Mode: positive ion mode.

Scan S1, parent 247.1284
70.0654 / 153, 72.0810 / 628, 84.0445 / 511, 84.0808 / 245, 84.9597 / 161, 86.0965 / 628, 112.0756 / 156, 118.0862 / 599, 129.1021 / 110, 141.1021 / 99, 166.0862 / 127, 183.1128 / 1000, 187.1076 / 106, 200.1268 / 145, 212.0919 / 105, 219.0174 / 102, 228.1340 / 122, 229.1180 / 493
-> Ion formula C10H19N2O5+; adduct and structure open. Likely class: Carboxylic acids and derivatives. Estimated probability 1.00. Retention 25 s.
Annotated peaks: 229.1180 C10H17N2O4+; 212.0919 C10H14NO4+; 187.1076 C8H15N2O3+; 183.1128 C9H15N2O2+; 166.0862 C9H12NO2+; 141.1021 C7H13N2O+; 129.1021 C6H13N2O+; 118.0862 C5H12NO2+; 112.0756 C6H10NO+; 86.0965 C5H12N+; 84.0808 C5H10N+; 84.0445 C4H6NO+; 72.0810 C4H10N+; 70.0654 C4H8N+

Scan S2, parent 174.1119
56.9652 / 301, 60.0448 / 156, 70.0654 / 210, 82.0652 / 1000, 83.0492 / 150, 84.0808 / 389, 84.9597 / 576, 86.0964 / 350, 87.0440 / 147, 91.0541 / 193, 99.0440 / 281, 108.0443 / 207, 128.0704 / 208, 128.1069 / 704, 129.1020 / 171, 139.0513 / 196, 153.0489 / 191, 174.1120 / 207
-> C8H16NO3+; most likely C8H15NO3 as [M+H]+. No structure assigned. Estimated probability 0.93. Retention 117 s.
Annotated peaks: 174.1120 C8H16NO3+ precursor; 128.1069 C7H14NO+; 128.0704 C6H10NO2+; 108.0443 C6H6NO+; 99.0440 C5H7O2+; 91.0541 C7H7+; 87.0440 C4H7O2+; 86.0964 C5H12N+; 84.0808 C5H10N+; 83.0492 C5H7O+; 82.0652 C5H8N+; 70.0654 C4H8N+; 60.0448 C2H6NO+

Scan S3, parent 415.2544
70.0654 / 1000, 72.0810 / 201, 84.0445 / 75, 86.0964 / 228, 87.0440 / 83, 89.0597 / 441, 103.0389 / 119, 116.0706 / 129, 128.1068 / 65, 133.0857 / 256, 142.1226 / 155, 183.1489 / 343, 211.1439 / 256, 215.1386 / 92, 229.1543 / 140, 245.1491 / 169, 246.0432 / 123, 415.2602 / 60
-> C19H35N4O6+; most likely C19H34N4O6 as [M+H]+. No structure assigned. Estimated probability 0.96. Retention 119 s.
Annotated peaks: 245.1491 C11H21N2O4+; 229.1543 C11H21N2O3+; 215.1386 C10H19N2O3+; 211.1439 C11H19N2O2+; 183.1489 C10H19N2O+; 142.1226 C8H16NO+; 128.1068 C7H14NO+; 116.0706 C5H10NO2+; 103.0389 C4H7O3+; 89.0597 C4H9O2+; 87.0440 C4H7O2+; 86.0964 C5H12N+; 84.0445 C4H6NO+; 72.0810 C4H10N+; 70.0654 C4H8N+

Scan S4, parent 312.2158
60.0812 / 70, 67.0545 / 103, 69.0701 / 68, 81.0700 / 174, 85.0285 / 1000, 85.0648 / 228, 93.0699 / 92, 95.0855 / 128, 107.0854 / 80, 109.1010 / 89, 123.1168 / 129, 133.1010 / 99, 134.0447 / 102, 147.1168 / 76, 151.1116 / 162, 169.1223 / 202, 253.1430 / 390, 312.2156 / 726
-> Fragments are those of a acylcarnitine. Mass fits CAR 10:2, C17H29NO4, as [M+H]+. Retention 285 s.
Annotated peaks: 312.2156 C17H30NO4+ precursor; 253.1430 C14H21O4+; 169.1223 C10H17O2+; 151.1116 C10H15O+; 147.1168 C11H15+; 134.0447 C4H8NO4+; 123.1168 C9H15+; 109.1010 C8H13+; 107.0854 C8H11+; 95.0855 C7H11+; 93.0699 C7H9+; 85.0648 C5H9O+; 85.0285 C4H5O2+; 81.0700 C6H9+; 69.0701 C5H9+; 67.0545 C5H7+; 60.0812 C3H10N+

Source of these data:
Organism: Homo sapiens
Instrument: Q Exactive
Study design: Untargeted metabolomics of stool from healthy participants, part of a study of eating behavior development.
Clinical group: healthy
Material: stool
Method: C18 RP-UHPLC, Q Exactive, positive mode
Extract: ethanol-water (9:1)
Dataset: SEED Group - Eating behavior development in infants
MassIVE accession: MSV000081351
